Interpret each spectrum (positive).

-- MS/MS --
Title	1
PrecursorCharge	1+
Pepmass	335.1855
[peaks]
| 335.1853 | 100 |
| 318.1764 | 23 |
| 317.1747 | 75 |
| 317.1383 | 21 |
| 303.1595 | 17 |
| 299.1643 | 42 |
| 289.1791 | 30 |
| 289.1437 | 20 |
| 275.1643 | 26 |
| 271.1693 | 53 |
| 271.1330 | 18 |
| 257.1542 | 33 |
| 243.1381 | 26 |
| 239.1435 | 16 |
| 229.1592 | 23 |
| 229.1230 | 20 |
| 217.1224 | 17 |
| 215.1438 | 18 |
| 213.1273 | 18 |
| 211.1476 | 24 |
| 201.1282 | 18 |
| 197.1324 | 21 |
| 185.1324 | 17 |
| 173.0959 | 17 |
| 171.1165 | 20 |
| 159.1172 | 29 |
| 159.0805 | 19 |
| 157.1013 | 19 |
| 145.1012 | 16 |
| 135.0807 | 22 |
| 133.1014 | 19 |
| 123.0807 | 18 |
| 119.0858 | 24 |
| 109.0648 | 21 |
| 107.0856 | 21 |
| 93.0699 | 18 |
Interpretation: Composition C19H27O5+; not identified further. Estimated probability 1.00. Eluted at 458 s.
Peak formulas, by exact mass: m/z 335.1853 precursor; m/z 317.1747 C19H25O4+ (loss of H2O); m/z 303.1595 C18H23O4+ (loss of CH4O); m/z 299.1643 C19H23O3+ (loss of 2 H2O); m/z 289.1791 C18H25O3+ (loss of CH2O2); m/z 289.1437 C17H21O4+ (loss of C2H6O); m/z 275.1643 C17H23O3+ (loss of C2H4O2); m/z 271.1693 C18H23O2+ (loss of CH2O2 + H2O); m/z 271.1330 C17H19O3+ (loss of C2H8O2); m/z 257.1542 C17H21O2+ (loss of C2H6O3); m/z 243.1381 C16H19O2+ (loss of C3H8O3); m/z 239.1435 C17H19O+ (loss of C2H8O4); m/z 229.1592 C16H21O+ (loss of C3H6O4); m/z 229.1230 C15H17O2+ (loss of C4H10O3); m/z 217.1224 C14H17O2+ (loss of C5H10O3); m/z 215.1438 C15H19O+ (loss of C4H8O4); m/z 213.1273 C15H17O+ (loss of C4H10O4); m/z 211.1476 C16H19+ (loss of C3H8O5); m/z 201.1282 C14H17O+ (loss of C5H10O4); m/z 197.1324 C15H17+ (loss of C4H10O5); m/z 185.1324 C14H17+ (loss of C5H10O5); m/z 173.0959 C12H13O+ (loss of C7H14O4); m/z 171.1165 C13H15+ (loss of C6H12O5); m/z 159.1172 C12H15+ (loss of C7H12O5); m/z 159.0805 C11H11O+ (loss of C8H16O4); m/z 157.1013 C12H13+ (loss of C7H14O5); m/z 145.1012 C11H13+ (loss of C8H14O5); m/z 135.0807 C9H11O+; m/z 133.1014 C10H13+; m/z 123.0807 C8H11O+; m/z 119.0858 C9H11+; m/z 109.0648 C7H9O+; m/z 107.0856 C8H11+; m/z 93.0699 C7H9+

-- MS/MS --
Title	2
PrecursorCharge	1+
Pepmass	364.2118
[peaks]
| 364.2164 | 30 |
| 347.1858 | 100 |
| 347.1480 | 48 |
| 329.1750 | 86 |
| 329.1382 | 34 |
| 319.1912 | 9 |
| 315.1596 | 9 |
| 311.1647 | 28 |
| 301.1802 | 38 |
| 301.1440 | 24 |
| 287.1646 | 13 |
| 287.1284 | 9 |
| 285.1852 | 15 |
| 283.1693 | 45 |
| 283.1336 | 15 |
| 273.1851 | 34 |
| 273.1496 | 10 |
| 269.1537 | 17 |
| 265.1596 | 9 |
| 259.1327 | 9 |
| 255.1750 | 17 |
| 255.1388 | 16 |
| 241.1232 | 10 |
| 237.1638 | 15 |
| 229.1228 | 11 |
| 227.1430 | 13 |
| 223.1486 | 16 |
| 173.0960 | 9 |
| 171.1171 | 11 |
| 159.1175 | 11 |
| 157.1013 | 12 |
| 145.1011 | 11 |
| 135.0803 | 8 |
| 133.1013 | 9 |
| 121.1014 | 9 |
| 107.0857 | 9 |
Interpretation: Ion C20H30NO5+, likely [M+NH4]+ of C20H26O5; structure open. Estimated probability 0.98. Eluted at 458 s.
Peak formulas, by exact mass: m/z 364.2164 precursor; m/z 347.1858 C20H27O5+ (loss of NH3); m/z 329.1750 C20H25O4+ (loss of H2O + NH3); m/z 319.1912 C19H27O4+ (loss of CH3NO); m/z 315.1596 C19H23O4+ (loss of CH7NO); m/z 311.1647 C20H23O3+ (loss of 2 H2O + NH3); m/z 301.1802 C19H25O3+ (loss of CH5NO2); m/z 301.1440 C18H21O4+ (loss of C2H9NO); m/z 287.1646 C18H23O3+ (loss of C2H7NO2); m/z 287.1284 C17H19O4+ (loss of C3H11NO); m/z 285.1852 C19H25O2+ (loss of CH5NO3); m/z 283.1693 C19H23O2+ (loss of CH7NO3); m/z 283.1336 C18H19O3+ (loss of C2H11NO2); m/z 273.1851 C18H25O2+ (loss of C2H5NO3); m/z 273.1496 C17H21O3+ (loss of C3H9NO2); m/z 269.1537 C18H21O2+ (loss of C2H9NO3); m/z 265.1596 C19H21O+ (loss of CH9NO4); m/z 259.1327 C16H19O3+ (loss of C4H11NO2); m/z 255.1750 C18H23O+ (loss of C2H7NO4); m/z 255.1388 C17H19O2+ (loss of C3H11NO3); m/z 237.1638 C18H21+ (loss of C2H9NO5); m/z 229.1228 C15H17O2+ (loss of C5H13NO3); m/z 227.1430 C16H19O+ (loss of C4H11NO4); m/z 223.1486 C17H19+ (loss of C3H11NO5); m/z 173.0960 C12H13O+ (loss of C8H17NO4); m/z 171.1171 C13H15+ (loss of C7H15NO5); m/z 159.1175 C12H15+; m/z 157.1013 C12H13+; m/z 145.1011 C11H13+; m/z 135.0803 C9H11O+; m/z 133.1013 C10H13+; m/z 121.1014 C9H13+; m/z 107.0857 C8H11+

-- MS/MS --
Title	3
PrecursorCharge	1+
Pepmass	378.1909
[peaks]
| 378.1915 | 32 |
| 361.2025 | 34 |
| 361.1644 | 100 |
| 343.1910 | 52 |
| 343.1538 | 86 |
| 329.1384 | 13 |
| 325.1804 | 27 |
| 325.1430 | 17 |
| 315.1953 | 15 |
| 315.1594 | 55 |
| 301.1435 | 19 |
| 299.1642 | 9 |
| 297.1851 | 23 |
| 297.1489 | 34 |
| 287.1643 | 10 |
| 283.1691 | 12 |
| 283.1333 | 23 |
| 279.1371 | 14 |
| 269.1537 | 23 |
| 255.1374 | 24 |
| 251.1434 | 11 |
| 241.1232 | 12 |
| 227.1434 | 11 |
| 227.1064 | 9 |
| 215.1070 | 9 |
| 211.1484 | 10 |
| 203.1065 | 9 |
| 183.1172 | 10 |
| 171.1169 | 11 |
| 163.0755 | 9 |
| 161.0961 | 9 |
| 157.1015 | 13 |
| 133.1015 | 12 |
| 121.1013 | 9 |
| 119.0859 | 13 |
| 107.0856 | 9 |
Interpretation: Ion C20H28NO6+, likely [M+NH4]+ of C20H24O6; structure open. Estimated probability 0.97. Eluted at 458 s.
Peak formulas, by exact mass: m/z 378.1915 precursor; m/z 361.1644 C20H25O6+ (loss of NH3); m/z 343.1538 C20H23O5+ (loss of H2O + NH3); m/z 329.1384 C19H21O5+ (loss of CH7NO); m/z 325.1430 C20H21O4+ (loss of 2 H2O + NH3); m/z 315.1594 C19H23O4+ (loss of CH5NO2); m/z 301.1435 C18H21O4+ (loss of C2H7NO2); m/z 299.1642 C19H23O3+ (loss of CH5NO3); m/z 297.1489 C19H21O3+ (loss of CH7NO3); m/z 287.1643 C18H23O3+ (loss of C2H5NO3); m/z 283.1691 C19H23O2+ (loss of CH5NO4); m/z 283.1333 C18H19O3+ (loss of C2H9NO3); m/z 269.1537 C18H21O2+ (loss of C2H7NO4); m/z 255.1374 C17H19O2+ (loss of C3H9NO4); m/z 251.1434 C18H19O+ (loss of C2H9NO5); m/z 241.1232 C16H17O2+ (loss of C4H11NO4); m/z 227.1434 C16H19O+ (loss of C4H9NO5); m/z 227.1064 C15H15O2+ (loss of C5H13NO4); m/z 215.1070 C14H15O2+ (loss of C6H13NO4); m/z 211.1484 C16H19+ (loss of C4H9NO6); m/z 203.1065 C13H15O2+ (loss of C7H13NO4); m/z 183.1172 C14H15+ (loss of C6H13NO6); m/z 171.1169 C13H15+; m/z 163.0755 C10H11O2+; m/z 161.0961 C11H13O+; m/z 157.1015 C12H13+; m/z 133.1015 C10H13+; m/z 121.1013 C9H13+; m/z 119.0859 C9H11+; m/z 107.0856 C8H11+

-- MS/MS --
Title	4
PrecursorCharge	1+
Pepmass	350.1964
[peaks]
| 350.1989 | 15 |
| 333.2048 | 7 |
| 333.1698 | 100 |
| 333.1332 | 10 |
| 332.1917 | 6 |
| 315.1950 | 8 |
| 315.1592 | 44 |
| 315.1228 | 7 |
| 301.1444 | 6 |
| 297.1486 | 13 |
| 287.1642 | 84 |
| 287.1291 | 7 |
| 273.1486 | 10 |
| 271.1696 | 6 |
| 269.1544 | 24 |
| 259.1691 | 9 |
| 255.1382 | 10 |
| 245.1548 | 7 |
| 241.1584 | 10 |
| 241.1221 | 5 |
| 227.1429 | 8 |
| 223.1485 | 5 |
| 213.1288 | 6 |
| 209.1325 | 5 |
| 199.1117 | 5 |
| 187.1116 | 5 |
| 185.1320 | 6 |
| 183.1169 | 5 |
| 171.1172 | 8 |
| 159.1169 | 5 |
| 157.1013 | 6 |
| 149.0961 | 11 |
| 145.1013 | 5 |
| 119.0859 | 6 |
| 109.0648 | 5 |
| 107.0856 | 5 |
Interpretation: Composition C19H28NO5+; not identified further. Estimated probability 1.00. Eluted at 464 s.
Peak formulas, by exact mass: m/z 350.1989 precursor; m/z 333.1698 C19H25O5+ (loss of NH3); m/z 315.1592 C19H23O4+ (loss of H2O + NH3); m/z 301.1444 C18H21O4+ (loss of CH7NO); m/z 297.1486 C19H21O3+ (loss of 2 H2O + NH3); m/z 287.1642 C18H23O3+ (loss of CH5NO2); m/z 287.1291 C17H19O4+ (loss of C2H9NO); m/z 273.1486 C17H21O3+ (loss of C2H7NO2); m/z 271.1696 C18H23O2+ (loss of CH5NO3); m/z 269.1544 C18H21O2+ (loss of CH7NO3); m/z 259.1691 C17H23O2+ (loss of C2H5NO3); m/z 255.1382 C17H19O2+ (loss of C2H9NO3); m/z 245.1548 C16H21O2+ (loss of C3H7NO3); m/z 241.1584 C17H21O+ (loss of C2H7NO4); m/z 241.1221 C16H17O2+ (loss of C3H11NO3); m/z 227.1429 C16H19O+ (loss of C3H9NO4); m/z 223.1485 C17H19+ (loss of C2H9NO5); m/z 209.1325 C16H17+ (loss of C3H11NO5); m/z 199.1117 C14H15O+ (loss of C5H13NO4); m/z 187.1116 C13H15O+ (loss of C6H13NO4); m/z 185.1320 C14H17+ (loss of C5H11NO5); m/z 183.1169 C14H15+ (loss of C5H13NO5); m/z 171.1172 C13H15+ (loss of C6H13NO5); m/z 159.1169 C12H15+ (loss of C7H13NO5); m/z 157.1013 C12H13+ (loss of C7H15NO5); m/z 149.0961 C10H13O+; m/z 145.1013 C11H13+; m/z 119.0859 C9H11+; m/z 109.0648 C7H9O+; m/z 107.0856 C8H11+

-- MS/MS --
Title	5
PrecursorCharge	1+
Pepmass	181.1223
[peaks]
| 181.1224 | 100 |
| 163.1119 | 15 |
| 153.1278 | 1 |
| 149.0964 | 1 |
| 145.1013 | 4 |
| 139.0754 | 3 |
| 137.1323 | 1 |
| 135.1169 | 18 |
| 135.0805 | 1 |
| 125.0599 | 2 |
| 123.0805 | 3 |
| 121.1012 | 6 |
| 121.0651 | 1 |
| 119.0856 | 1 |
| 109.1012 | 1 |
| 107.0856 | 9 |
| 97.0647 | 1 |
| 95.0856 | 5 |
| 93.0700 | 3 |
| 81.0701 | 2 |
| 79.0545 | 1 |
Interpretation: [M+H]+, C11H16O2, CC1(C)CCCC2(C)OC(=O)C=C12, Dihydroactinidiolide [level 2]. Compound class: Benzofurans. Eluted at 467 s.
Peak formulas, by exact mass: m/z 181.1224 precursor; m/z 163.1119 C11H15O+ (loss of H2O); m/z 153.1278 C10H17O+ (loss of CO); m/z 145.1013 C11H13+ (loss of 2 H2O); m/z 139.0754 C8H11O2+ (loss of C3H6); m/z 137.1323 C10H17+ (loss of CO2); m/z 135.1169 C10H15+ (loss of CH2O2); m/z 125.0599 C7H9O2+ (loss of C4H8); m/z 123.0805 C8H11O+ (loss of C3H6O); m/z 121.1012 C9H13+ (loss of C2H4O2); m/z 121.0651 C8H9O+ (loss of C3H8O); m/z 119.0856 C9H11+ (loss of C2H6O2); m/z 109.1012 C8H13+ (loss of C3H4O2); m/z 107.0856 C8H11+ (loss of C3H6O2); m/z 97.0647 C6H9O+ (loss of C5H8O); m/z 95.0856 C7H11+ (loss of C4H6O2); m/z 93.0700 C7H9+ (loss of C4H8O2); m/z 81.0701 C6H9+ (loss of C5H8O2); m/z 79.0545 C6H7+ (loss of C5H10O2)

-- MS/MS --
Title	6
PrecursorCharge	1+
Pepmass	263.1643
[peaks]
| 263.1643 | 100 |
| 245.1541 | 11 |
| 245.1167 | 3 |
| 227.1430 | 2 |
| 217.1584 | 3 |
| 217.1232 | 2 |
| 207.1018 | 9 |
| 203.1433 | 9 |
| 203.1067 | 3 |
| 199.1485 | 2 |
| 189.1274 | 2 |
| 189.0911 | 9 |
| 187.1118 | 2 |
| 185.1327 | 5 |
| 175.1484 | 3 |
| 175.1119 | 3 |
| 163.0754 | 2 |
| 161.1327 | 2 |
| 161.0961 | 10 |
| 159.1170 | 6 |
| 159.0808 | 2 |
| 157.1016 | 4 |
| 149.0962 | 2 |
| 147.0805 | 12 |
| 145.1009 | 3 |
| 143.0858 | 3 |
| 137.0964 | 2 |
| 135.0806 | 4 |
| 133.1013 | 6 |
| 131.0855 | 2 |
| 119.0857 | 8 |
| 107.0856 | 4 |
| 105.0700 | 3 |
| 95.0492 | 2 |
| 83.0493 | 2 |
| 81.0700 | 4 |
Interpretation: Composition C16H23O3+; not identified further. Estimated probability 1.00. Eluted at 468 s.
Peak formulas, by exact mass: m/z 263.1643 precursor; m/z 245.1541 C16H21O2+ (loss of H2O); m/z 227.1430 C16H19O+ (loss of 2 H2O); m/z 217.1584 C15H21O+ (loss of CH2O2); m/z 217.1232 C14H17O2+ (loss of C2H6O); m/z 207.1018 C12H15O3+ (loss of C4H8); m/z 203.1433 C14H19O+ (loss of C2H4O2); m/z 203.1067 C13H15O2+ (loss of C3H8O); m/z 199.1485 C15H19+ (loss of CH2O2 + H2O); m/z 189.1274 C13H17O+ (loss of C3H6O2); m/z 189.0911 C12H13O2+ (loss of C4H10O); m/z 187.1118 C13H15O+ (loss of C3H8O2); m/z 185.1327 C14H17+ (loss of C2H6O3); m/z 175.1484 C13H19+ (loss of C3H4O3); m/z 175.1119 C12H15O+ (loss of C4H8O2); m/z 163.0754 C10H11O2+ (loss of C6H12O); m/z 161.1327 C12H17+ (loss of C4H6O3); m/z 161.0961 C11H13O+ (loss of C5H10O2); m/z 159.1170 C12H15+ (loss of C4H8O3); m/z 159.0808 C11H11O+ (loss of C5H12O2); m/z 157.1016 C12H13+ (loss of C4H10O3); m/z 149.0962 C10H13O+ (loss of C6H10O2); m/z 147.0805 C10H11O+ (loss of C6H12O2); m/z 145.1009 C11H13+ (loss of C5H10O3); m/z 143.0858 C11H11+ (loss of C5H12O3); m/z 137.0964 C9H13O+ (loss of C7H10O2); m/z 135.0806 C9H11O+ (loss of C7H12O2); m/z 133.1013 C10H13+ (loss of C6H10O3); m/z 131.0855 C10H11+ (loss of C6H12O3); m/z 119.0857 C9H11+ (loss of C7H12O3); m/z 107.0856 C8H11+ (loss of C8H12O3); m/z 105.0700 C8H9+ (loss of C8H14O3); m/z 95.0492 C6H7O+ (loss of C10H16O2); m/z 83.0493 C5H7O+ (loss of C11H16O2); m/z 81.0700 C6H9+ (loss of C10H14O3)

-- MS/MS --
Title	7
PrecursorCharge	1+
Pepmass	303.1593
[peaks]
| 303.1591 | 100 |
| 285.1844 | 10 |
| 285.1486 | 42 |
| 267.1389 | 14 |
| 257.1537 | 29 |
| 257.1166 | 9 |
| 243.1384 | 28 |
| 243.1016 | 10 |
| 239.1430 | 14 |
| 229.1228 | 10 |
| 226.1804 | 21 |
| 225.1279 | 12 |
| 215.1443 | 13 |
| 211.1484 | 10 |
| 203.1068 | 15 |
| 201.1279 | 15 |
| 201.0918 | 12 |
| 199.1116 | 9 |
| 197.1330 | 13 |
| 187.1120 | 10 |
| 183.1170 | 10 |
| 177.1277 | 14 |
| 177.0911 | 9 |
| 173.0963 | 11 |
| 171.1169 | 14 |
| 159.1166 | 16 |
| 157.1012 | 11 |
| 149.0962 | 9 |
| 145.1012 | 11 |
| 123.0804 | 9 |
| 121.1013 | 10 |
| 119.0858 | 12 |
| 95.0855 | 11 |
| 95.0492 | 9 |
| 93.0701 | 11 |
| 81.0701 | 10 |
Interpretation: Composition C18H23O4+; not identified further. Estimated probability 1.00. Eluted at 469 s.
Peak formulas, by exact mass: m/z 303.1591 precursor; m/z 285.1486 C18H21O3+ (loss of H2O); m/z 267.1389 C18H19O2+ (loss of 2 H2O); m/z 257.1537 C17H21O2+ (loss of CH2O2); m/z 257.1166 C16H17O3+ (loss of C2H6O); m/z 243.1384 C16H19O2+ (loss of C2H4O2); m/z 243.1016 C15H15O3+ (loss of C3H8O); m/z 239.1430 C17H19O+ (loss of CH2O2 + H2O); m/z 229.1228 C15H17O2+ (loss of C3H6O2); m/z 225.1279 C16H17O+ (loss of C2H6O3); m/z 211.1484 C16H19+ (loss of C2H4O4); m/z 203.1068 C13H15O2+ (loss of C5H8O2); m/z 201.1279 C14H17O+ (loss of C4H6O3); m/z 201.0918 C13H13O2+ (loss of C5H10O2); m/z 199.1116 C14H15O+ (loss of C4H8O3); m/z 197.1330 C15H17+ (loss of C3H6O4); m/z 187.1120 C13H15O+ (loss of C5H8O3); m/z 183.1170 C14H15+ (loss of C4H8O4); m/z 177.1277 C12H17O+ (loss of C6H6O3); m/z 177.0911 C11H13O2+ (loss of C7H10O2); m/z 173.0963 C12H13O+ (loss of C6H10O3); m/z 171.1169 C13H15+ (loss of C5H8O4); m/z 159.1166 C12H15+ (loss of C6H8O4); m/z 157.1012 C12H13+ (loss of C6H10O4); m/z 149.0962 C10H13O+ (loss of C8H10O3); m/z 145.1012 C11H13+ (loss of C7H10O4); m/z 123.0804 C8H11O+ (loss of C10H12O3); m/z 121.1013 C9H13+ (loss of C9H10O4); m/z 119.0858 C9H11+ (loss of C9H12O4); m/z 95.0855 C7H11+; m/z 95.0492 C6H7O+; m/z 93.0701 C7H9+; m/z 81.0701 C6H9+

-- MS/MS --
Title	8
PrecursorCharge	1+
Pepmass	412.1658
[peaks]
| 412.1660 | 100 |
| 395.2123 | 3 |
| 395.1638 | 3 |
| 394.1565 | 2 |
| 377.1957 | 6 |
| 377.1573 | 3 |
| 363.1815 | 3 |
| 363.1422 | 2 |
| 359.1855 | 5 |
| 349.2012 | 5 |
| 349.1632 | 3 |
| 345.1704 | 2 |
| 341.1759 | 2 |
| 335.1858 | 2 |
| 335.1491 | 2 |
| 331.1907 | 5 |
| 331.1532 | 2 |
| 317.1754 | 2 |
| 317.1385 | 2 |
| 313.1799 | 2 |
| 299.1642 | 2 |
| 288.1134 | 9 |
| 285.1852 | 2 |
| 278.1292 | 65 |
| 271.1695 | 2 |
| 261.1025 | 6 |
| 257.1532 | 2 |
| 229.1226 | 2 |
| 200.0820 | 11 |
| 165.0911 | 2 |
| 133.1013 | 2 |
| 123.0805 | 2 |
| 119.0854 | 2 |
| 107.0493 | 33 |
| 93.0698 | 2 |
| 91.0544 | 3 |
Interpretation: C25H21N3O3, [M+H]+: Coelenteramide or an isomer (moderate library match). OC(Cc1ccc(O)cc1)=Nc1ncc(-c2ccc(O)cc2)nc1Cc1ccccc1. Compound class: Benzenoids > Benzene and substituted derivatives. Eluted at 470 s.
Peak formulas, by exact mass: m/z 412.1660 precursor; m/z 394.1565 C25H20N3O2+ (loss of H2O); m/z 288.1134 C18H14N3O+ (loss of C7H8O2); m/z 278.1292 C17H16N3O+ (loss of C8H6O2); m/z 261.1025 C17H13N2O+ (loss of C8H9NO2); m/z 200.0820 C11H10N3O+; m/z 107.0493 C7H7O+; m/z 91.0544 C7H7+

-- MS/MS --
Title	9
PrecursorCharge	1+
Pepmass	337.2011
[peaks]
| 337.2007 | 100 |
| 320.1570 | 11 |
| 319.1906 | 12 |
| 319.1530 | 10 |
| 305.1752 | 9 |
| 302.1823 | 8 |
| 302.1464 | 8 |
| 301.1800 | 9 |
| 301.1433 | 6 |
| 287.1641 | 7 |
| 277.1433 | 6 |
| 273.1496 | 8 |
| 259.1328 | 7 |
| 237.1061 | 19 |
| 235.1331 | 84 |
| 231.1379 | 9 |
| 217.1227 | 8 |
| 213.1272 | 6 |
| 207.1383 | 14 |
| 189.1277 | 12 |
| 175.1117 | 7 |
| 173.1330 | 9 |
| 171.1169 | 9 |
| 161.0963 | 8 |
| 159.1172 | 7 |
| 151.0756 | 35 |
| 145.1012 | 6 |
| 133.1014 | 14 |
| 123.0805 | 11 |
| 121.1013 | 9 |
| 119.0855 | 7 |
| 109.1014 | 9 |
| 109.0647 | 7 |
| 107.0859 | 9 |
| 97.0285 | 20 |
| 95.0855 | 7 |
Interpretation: Composition C19H29O5+; not identified further. Estimated probability 1.00. Eluted at 471 s.
Peak formulas, by exact mass: m/z 337.2007 precursor; m/z 319.1906 C19H27O4+ (loss of H2O); m/z 305.1752 C18H25O4+ (loss of CH4O); m/z 301.1800 C19H25O3+ (loss of 2 H2O); m/z 287.1641 C18H23O3+ (loss of CH6O2); m/z 277.1433 C16H21O4+ (loss of C3H8O); m/z 273.1496 C17H21O3+ (loss of C2H8O2); m/z 259.1328 C16H19O3+ (loss of C3H10O2); m/z 235.1331 C14H19O3+ (loss of C5H10O2); m/z 231.1379 C15H19O2+ (loss of C4H10O3); m/z 217.1227 C14H17O2+ (loss of C5H12O3); m/z 207.1383 C13H19O2+ (loss of C6H10O3); m/z 189.1277 C13H17O+ (loss of C6H12O4); m/z 175.1117 C12H15O+ (loss of C7H14O4); m/z 173.1330 C13H17+ (loss of C6H12O5); m/z 171.1169 C13H15+ (loss of C6H14O5); m/z 161.0963 C11H13O+ (loss of C8H16O4); m/z 159.1172 C12H15+ (loss of C7H14O5); m/z 151.0756 C9H11O2+ (loss of C10H18O3); m/z 145.1012 C11H13+ (loss of C8H16O5); m/z 133.1014 C10H13+; m/z 123.0805 C8H11O+; m/z 121.1013 C9H13+; m/z 119.0855 C9H11+; m/z 109.1014 C8H13+; m/z 109.0647 C7H9O+; m/z 107.0859 C8H11+; m/z 97.0285 C5H5O2+; m/z 95.0855 C7H11+

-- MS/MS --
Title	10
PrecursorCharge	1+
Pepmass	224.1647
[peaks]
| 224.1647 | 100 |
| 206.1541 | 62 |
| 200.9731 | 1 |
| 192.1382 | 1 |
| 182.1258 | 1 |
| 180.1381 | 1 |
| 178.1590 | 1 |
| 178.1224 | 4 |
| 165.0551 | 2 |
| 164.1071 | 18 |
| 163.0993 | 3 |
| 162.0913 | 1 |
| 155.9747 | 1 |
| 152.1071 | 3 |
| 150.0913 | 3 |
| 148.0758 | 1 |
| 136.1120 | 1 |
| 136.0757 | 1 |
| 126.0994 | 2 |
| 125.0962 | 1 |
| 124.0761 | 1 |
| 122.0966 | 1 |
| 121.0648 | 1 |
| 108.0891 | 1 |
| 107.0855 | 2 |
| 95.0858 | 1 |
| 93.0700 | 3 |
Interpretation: Ion C13H22NO2+, likely [M+H]+ of C13H21NO2; structure open. Estimated probability 0.85. Eluted at 472 s.
Peak formulas, by exact mass: m/z 224.1647 precursor; m/z 206.1541 C13H20NO+ (loss of H2O); m/z 178.1224 C11H16NO+ (loss of C2H6O); m/z 164.1071 C10H14NO+ (loss of C3H8O); m/z 152.1071 C9H14NO+ (loss of C4H8O); m/z 150.0913 C9H12NO+ (loss of C4H10O); m/z 93.0700 C7H9+ (loss of C6H13NO2)

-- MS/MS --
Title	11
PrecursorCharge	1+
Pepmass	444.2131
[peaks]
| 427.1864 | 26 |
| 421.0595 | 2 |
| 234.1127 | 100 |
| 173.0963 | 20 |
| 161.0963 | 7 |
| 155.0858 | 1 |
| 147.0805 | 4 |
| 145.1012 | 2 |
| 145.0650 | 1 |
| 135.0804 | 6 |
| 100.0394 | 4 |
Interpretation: Composition C23H30N3O6+; not identified further. Likely class: Benzene and substituted derivatives. Estimated probability 1.00. Eluted at 474 s.
Peak formulas, by exact mass: m/z 427.1864 C23H27N2O6+ (loss of NH3); m/z 234.1127 C13H16NO3+; m/z 173.0963 C12H13O+; m/z 161.0963 C11H13O+; m/z 147.0805 C10H11O+; m/z 135.0804 C9H11O+

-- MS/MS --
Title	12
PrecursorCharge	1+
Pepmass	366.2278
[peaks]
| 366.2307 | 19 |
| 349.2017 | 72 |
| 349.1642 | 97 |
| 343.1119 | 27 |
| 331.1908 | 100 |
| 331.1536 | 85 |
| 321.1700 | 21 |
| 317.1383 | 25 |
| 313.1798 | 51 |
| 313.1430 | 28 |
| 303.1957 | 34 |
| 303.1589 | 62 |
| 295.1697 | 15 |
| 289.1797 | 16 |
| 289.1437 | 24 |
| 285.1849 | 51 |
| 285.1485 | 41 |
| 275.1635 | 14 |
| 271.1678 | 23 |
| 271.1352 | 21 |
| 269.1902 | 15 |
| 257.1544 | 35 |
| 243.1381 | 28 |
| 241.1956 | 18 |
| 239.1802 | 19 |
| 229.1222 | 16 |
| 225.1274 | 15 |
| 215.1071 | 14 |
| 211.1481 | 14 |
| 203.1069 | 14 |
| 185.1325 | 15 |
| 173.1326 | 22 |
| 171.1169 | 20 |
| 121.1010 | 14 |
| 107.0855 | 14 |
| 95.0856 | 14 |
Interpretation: Ion C20H32NO5+, likely [M+NH4]+ of C20H28O5; structure open. Estimated probability 0.97. Eluted at 474 s.
Peak formulas, by exact mass: m/z 366.2307 precursor; m/z 349.2017 C20H29O5+ (loss of NH3); m/z 331.1908 C20H27O4+ (loss of H2O + NH3); m/z 321.1700 C18H25O5+ (loss of C2H7N); m/z 313.1798 C20H25O3+ (loss of 2 H2O + NH3); m/z 303.1957 C19H27O3+ (loss of CH5NO2); m/z 303.1589 C18H23O4+ (loss of C2H9NO); m/z 295.1697 C20H23O2+ (loss of H9NO3); m/z 289.1797 C18H25O3+ (loss of C2H7NO2); m/z 289.1437 C17H21O4+ (loss of C3H11NO); m/z 285.1849 C19H25O2+ (loss of CH7NO3); m/z 285.1485 C18H21O3+ (loss of C2H11NO2); m/z 275.1635 C17H23O3+ (loss of C3H9NO2); m/z 269.1902 C19H25O+ (loss of CH7NO4); m/z 257.1544 C17H21O2+ (loss of C3H11NO3); m/z 241.1956 C18H25+ (loss of C2H7NO5); m/z 239.1802 C18H23+ (loss of C2H9NO5); m/z 203.1069 C13H15O2+ (loss of C7H17NO3); m/z 185.1325 C14H17+ (loss of C6H15NO5); m/z 173.1326 C13H17+ (loss of C7H15NO5); m/z 171.1169 C13H15+ (loss of C7H17NO5); m/z 121.1010 C9H13+; m/z 107.0855 C8H11+; m/z 95.0856 C7H11+

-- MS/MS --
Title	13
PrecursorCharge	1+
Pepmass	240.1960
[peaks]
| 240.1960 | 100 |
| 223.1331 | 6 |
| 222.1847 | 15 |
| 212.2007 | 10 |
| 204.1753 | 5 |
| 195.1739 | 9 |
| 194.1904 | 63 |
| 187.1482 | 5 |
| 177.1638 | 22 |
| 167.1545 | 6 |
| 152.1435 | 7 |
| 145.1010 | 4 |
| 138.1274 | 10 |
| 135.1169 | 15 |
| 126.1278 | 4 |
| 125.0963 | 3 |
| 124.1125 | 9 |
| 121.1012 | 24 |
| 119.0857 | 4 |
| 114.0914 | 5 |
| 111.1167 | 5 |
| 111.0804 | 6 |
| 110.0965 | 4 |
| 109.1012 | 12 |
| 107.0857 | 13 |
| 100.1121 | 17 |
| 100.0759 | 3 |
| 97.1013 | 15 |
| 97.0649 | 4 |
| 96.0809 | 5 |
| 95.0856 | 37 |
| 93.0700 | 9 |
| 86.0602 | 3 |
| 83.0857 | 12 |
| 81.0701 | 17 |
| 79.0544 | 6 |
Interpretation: Composition C14H26NO2+; not identified further. Estimated probability 1.00. Eluted at 476 s.
Ranked candidates: 14-amino-14-oxotetradecanoic acid, NC(=O)CCCCCCCCCCCCC(=O)O as [M+H-H2O]+ (in silico): 0.11; azacyclopentadecane-2,15-dione, O=C1CCCCCCCCCCCCC(=O)N1 as [M+H]+: 0.09; 13-cyanotridecanoic acid, N#CCCCCCCCCCCCCC(=O)O as [M+H]+: 0.05; not listed: 0.75
Peak formulas, by exact mass: m/z 240.1960 precursor; m/z 222.1847 C14H24NO+ (loss of H2O); m/z 212.2007 C13H26NO+ (loss of CO); m/z 204.1753 C14H22N+ (loss of 2 H2O); m/z 195.1739 C13H23O+ (loss of CH3NO); m/z 194.1904 C13H24N+ (loss of CH2O2); m/z 187.1482 C14H19+ (loss of 2 H2O + NH3); m/z 177.1638 C13H21+ (loss of CH5NO2); m/z 152.1435 C10H18N+ (loss of C4H8O2); m/z 145.1010 C11H13+ (loss of C3H13NO2); m/z 138.1274 C9H16N+ (loss of C5H10O2); m/z 135.1169 C10H15+ (loss of C4H11NO2); m/z 126.1278 C8H16N+ (loss of C6H10O2); m/z 125.0963 C8H13O+ (loss of C6H13NO); m/z 124.1125 C8H14N+ (loss of C6H12O2); m/z 121.1012 C9H13+ (loss of C5H13NO2); m/z 119.0857 C9H11+ (loss of C5H15NO2); m/z 114.0914 C6H12NO+ (loss of C8H14O); m/z 111.1167 C8H15+ (loss of C6H11NO2); m/z 111.0804 C7H11O+ (loss of C7H15NO); m/z 110.0965 C7H12N+ (loss of C7H14O2); m/z 109.1012 C8H13+ (loss of C6H13NO2); m/z 107.0857 C8H11+ (loss of C6H15NO2); m/z 100.1121 C6H14N+ (loss of C8H12O2); m/z 100.0759 C5H10NO+ (loss of C9H16O); m/z 97.1013 C7H13+ (loss of C7H13NO2); m/z 97.0649 C6H9O+ (loss of C8H17NO); m/z 96.0809 C6H10N+ (loss of C8H16O2); m/z 95.0856 C7H11+ (loss of C7H15NO2); m/z 93.0700 C7H9+ (loss of C7H17NO2); m/z 86.0602 C4H8NO+ (loss of C10H18O); m/z 83.0857 C6H11+ (loss of C8H15NO2); m/z 81.0701 C6H9+ (loss of C8H17NO2); m/z 79.0544 C6H7+ (loss of C8H19NO2)

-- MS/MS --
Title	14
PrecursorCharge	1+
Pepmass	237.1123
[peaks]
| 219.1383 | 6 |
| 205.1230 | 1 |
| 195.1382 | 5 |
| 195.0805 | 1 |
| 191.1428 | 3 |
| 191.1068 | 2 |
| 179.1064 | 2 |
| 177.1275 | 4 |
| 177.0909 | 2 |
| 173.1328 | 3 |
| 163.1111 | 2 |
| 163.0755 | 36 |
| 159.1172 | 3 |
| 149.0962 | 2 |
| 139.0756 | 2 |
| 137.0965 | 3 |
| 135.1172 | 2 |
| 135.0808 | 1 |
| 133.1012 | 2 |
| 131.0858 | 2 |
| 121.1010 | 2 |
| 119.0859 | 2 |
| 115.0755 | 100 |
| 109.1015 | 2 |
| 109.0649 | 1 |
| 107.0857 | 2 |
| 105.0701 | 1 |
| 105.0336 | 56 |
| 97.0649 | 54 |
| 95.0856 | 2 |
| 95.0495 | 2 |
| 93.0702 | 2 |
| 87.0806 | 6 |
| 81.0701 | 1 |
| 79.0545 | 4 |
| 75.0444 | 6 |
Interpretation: Ion C13H17O4+, likely [M+H]+ of C13H16O4; structure open. Likely class: Benzene and substituted derivatives. Estimated probability 0.95. Eluted at 476 s.
Peak formulas, by exact mass: m/z 163.0755 C10H11O2+ (loss of C3H6O2); m/z 115.0755 C6H11O2+ (loss of C7H6O2); m/z 105.0336 C7H5O+ (loss of C6H12O3); m/z 97.0649 C6H9O+ (loss of C7H8O3); m/z 87.0806 C5H11O+ (loss of C8H6O3); m/z 75.0444 C3H7O2+ (loss of C10H10O2)

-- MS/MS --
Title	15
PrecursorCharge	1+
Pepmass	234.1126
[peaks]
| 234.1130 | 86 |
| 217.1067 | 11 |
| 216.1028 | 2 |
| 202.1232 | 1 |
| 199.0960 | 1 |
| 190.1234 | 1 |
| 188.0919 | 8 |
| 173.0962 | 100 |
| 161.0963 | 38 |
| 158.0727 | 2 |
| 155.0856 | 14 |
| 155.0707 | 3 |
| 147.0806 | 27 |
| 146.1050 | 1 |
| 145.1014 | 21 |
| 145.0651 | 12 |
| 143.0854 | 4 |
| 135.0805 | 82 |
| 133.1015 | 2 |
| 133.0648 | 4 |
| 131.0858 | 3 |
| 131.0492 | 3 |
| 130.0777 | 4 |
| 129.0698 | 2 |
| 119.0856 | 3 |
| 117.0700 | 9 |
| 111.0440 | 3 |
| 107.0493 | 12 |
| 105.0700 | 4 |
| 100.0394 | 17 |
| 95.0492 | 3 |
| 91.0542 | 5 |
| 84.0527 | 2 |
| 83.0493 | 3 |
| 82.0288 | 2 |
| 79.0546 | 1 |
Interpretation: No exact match. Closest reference: Metaxalone, Cc1cc(C)cc(OCC2CNC(=O)O2)c1 ([M+H]+ 222.1125), shifted by +12.0000 (+C). Formula C13H15NO3, [M+H]+. The formula is firmer than the structure. Eluted at 479 s.
Peak formulas, by exact mass: m/z 234.1130 precursor; m/z 173.0962 C12H13O+ (loss of CH3NO2); m/z 161.0963 C11H13O+ (loss of C2H3NO2); m/z 155.0856 C12H11+ (loss of CH5NO3); m/z 147.0806 C10H11O+ (loss of C3H5NO2); m/z 145.1014 C11H13+ (loss of C2H3NO3); m/z 145.0651 C10H9O+ (loss of C3H7NO2); m/z 143.0854 C11H11+ (loss of C2H5NO3); m/z 135.0805 C9H11O+ (loss of C4H5NO2); m/z 133.1015 C10H13+ (loss of C3H3NO3); m/z 131.0858 C10H11+ (loss of C3H5NO3); m/z 131.0492 C9H7O+ (loss of C4H9NO2); m/z 129.0698 C10H9+ (loss of C3H7NO3); m/z 119.0856 C9H11+ (loss of C4H5NO3); m/z 117.0700 C9H9+ (loss of C4H7NO3); m/z 107.0493 C7H7O+ (loss of C6H9NO2); m/z 105.0700 C8H9+ (loss of C5H7NO3); m/z 100.0394 C4H6NO2+ (loss of C9H10O); m/z 95.0492 C6H7O+ (loss of C7H9NO2); m/z 91.0542 C7H7+ (loss of C6H9NO3); m/z 79.0546 C6H7+ (loss of C7H9NO3)

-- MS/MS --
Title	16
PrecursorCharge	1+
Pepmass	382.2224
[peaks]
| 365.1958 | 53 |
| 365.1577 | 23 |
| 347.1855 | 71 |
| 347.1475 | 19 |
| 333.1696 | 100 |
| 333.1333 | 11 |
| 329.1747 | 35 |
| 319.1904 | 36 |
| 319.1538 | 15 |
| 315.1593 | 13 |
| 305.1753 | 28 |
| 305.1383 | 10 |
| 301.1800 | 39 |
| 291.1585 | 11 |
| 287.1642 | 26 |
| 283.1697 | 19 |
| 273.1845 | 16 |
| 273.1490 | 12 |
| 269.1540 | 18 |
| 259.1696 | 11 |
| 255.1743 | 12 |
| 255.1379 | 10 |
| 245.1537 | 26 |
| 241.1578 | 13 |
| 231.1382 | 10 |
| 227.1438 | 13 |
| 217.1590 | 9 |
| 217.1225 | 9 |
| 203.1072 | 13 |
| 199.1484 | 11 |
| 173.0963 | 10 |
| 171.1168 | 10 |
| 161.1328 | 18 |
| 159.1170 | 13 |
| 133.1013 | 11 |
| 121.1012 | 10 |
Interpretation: Ion C20H32NO6+, likely [M+NH4]+ of C20H28O6; structure open. Estimated probability 0.97. Eluted at 485 s.
Peak formulas, by exact mass: m/z 365.1958 C20H29O6+ (loss of NH3); m/z 347.1855 C20H27O5+ (loss of H2O + NH3); m/z 333.1696 C19H25O5+ (loss of CH7NO); m/z 329.1747 C20H25O4+ (loss of 2 H2O + NH3); m/z 319.1904 C19H27O4+ (loss of CH5NO2); m/z 319.1538 C18H23O5+ (loss of C2H9NO); m/z 315.1593 C19H23O4+ (loss of CH9NO2); m/z 305.1753 C18H25O4+ (loss of C2H7NO2); m/z 305.1383 C17H21O5+ (loss of C3H11NO); m/z 301.1800 C19H25O3+ (loss of CH7NO3); m/z 291.1585 C17H23O4+ (loss of C3H9NO2); m/z 287.1642 C18H23O3+ (loss of C2H9NO3); m/z 283.1697 C19H23O2+ (loss of CH9NO4); m/z 273.1845 C18H25O2+ (loss of C2H7NO4); m/z 273.1490 C17H21O3+ (loss of C3H11NO3); m/z 269.1540 C18H21O2+ (loss of C2H11NO4); m/z 259.1696 C17H23O2+ (loss of C3H9NO4); m/z 255.1743 C18H23O+ (loss of C2H9NO5); m/z 255.1379 C17H19O2+ (loss of C3H13NO4); m/z 245.1537 C16H21O2+ (loss of C4H11NO4); m/z 231.1382 C15H19O2+ (loss of C5H13NO4); m/z 217.1590 C15H21O+ (loss of C5H11NO5); m/z 217.1225 C14H17O2+ (loss of C6H15NO4); m/z 203.1072 C13H15O2+ (loss of C7H17NO4); m/z 199.1484 C15H19+ (loss of C5H13NO6); m/z 173.0963 C12H13O+; m/z 171.1168 C13H15+; m/z 161.1328 C12H17+; m/z 159.1170 C12H15+; m/z 133.1013 C10H13+; m/z 121.1012 C9H13+

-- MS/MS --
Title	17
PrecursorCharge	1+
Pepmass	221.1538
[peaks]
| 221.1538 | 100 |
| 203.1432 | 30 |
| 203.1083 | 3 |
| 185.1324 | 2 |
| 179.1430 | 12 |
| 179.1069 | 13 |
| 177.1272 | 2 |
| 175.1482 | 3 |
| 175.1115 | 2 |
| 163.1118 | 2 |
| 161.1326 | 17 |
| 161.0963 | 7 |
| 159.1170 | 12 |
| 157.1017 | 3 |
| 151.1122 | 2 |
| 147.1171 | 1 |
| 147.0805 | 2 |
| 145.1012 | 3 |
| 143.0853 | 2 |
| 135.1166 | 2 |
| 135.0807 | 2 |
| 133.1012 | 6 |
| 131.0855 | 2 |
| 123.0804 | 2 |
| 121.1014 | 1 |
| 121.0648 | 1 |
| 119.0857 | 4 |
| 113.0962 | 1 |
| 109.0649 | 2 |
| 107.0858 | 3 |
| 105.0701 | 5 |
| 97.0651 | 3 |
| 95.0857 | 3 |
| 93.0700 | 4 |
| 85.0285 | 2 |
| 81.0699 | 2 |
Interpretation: Composition C14H21O2+; not identified further. Estimated probability 0.99. Eluted at 486 s.
Peak formulas, by exact mass: m/z 221.1538 precursor; m/z 203.1432 C14H19O+ (loss of H2O); m/z 185.1324 C14H17+ (loss of 2 H2O); m/z 179.1430 C12H19O+ (loss of C2H2O); m/z 179.1069 C11H15O2+ (loss of C3H6); m/z 177.1272 C12H17O+ (loss of C2H4O); m/z 175.1482 C13H19+ (loss of CH2O2); m/z 175.1115 C12H15O+ (loss of C2H6O); m/z 163.1118 C11H15O+ (loss of C3H6O); m/z 161.1326 C12H17+ (loss of C2H4O2); m/z 161.0963 C11H13O+ (loss of C3H8O); m/z 159.1170 C12H15+ (loss of C2H6O2); m/z 157.1017 C12H13+ (loss of C2H8O2); m/z 151.1122 C10H15O+ (loss of C4H6O); m/z 147.1171 C11H15+ (loss of C3H6O2); m/z 147.0805 C10H11O+ (loss of C4H10O); m/z 145.1012 C11H13+ (loss of C3H8O2); m/z 143.0853 C11H11+ (loss of C3H10O2); m/z 135.1166 C10H15+ (loss of C4H6O2); m/z 135.0807 C9H11O+ (loss of C5H10O); m/z 133.1012 C10H13+ (loss of C4H8O2); m/z 131.0855 C10H11+ (loss of C4H10O2); m/z 123.0804 C8H11O+ (loss of C6H10O); m/z 121.1014 C9H13+ (loss of C5H8O2); m/z 121.0648 C8H9O+ (loss of C6H12O); m/z 119.0857 C9H11+ (loss of C5H10O2); m/z 113.0962 C7H13O+ (loss of C7H8O); m/z 109.0649 C7H9O+ (loss of C7H12O); m/z 107.0858 C8H11+ (loss of C6H10O2); m/z 105.0701 C8H9+ (loss of C6H12O2); m/z 97.0651 C6H9O+ (loss of C8H12O); m/z 95.0857 C7H11+ (loss of C7H10O2); m/z 93.0700 C7H9+ (loss of C7H12O2); m/z 85.0285 C4H5O2+ (loss of C10H16); m/z 81.0699 C6H9+ (loss of C8H12O2)

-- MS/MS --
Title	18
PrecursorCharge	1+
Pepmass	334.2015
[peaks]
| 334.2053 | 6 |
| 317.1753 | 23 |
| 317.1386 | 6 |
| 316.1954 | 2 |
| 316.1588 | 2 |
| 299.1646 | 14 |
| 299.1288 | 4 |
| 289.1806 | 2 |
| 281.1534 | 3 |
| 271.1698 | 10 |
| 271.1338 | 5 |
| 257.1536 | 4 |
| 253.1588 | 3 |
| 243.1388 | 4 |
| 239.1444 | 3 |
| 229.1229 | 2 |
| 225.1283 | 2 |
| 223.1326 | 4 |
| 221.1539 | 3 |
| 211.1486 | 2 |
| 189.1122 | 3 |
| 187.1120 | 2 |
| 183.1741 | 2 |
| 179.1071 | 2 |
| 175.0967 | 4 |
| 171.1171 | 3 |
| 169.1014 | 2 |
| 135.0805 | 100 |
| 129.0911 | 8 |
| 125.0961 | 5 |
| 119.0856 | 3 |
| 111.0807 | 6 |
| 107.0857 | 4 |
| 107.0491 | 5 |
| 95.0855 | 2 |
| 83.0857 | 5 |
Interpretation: Ion C19H28NO4+, likely [M+NH4]+ of C19H24O4; structure open. Estimated probability 0.96. Eluted at 487 s.
Peak formulas, by exact mass: m/z 334.2053 precursor; m/z 317.1753 C19H25O4+ (loss of NH3); m/z 299.1646 C19H23O3+ (loss of H2O + NH3); m/z 271.1698 C18H23O2+ (loss of CH5NO2); m/z 271.1338 C17H19O3+ (loss of C2H9NO); m/z 223.1326 C13H19O3+ (loss of C6H9NO); m/z 175.0967 C8H15O4+ (loss of C11H13N); m/z 135.0805 C9H11O+ (loss of C10H17NO3); m/z 129.0911 C7H13O2+; m/z 125.0961 C8H13O+; m/z 111.0807 C7H11O+; m/z 107.0491 C7H7O+; m/z 83.0857 C6H11+

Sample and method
Source given for the study: Ocean Environmental Samples
MS platform: Q Exactive
Method: Q Exactive
Title: 220420 EcoHABMBARI0421 EnvMetabOrbi
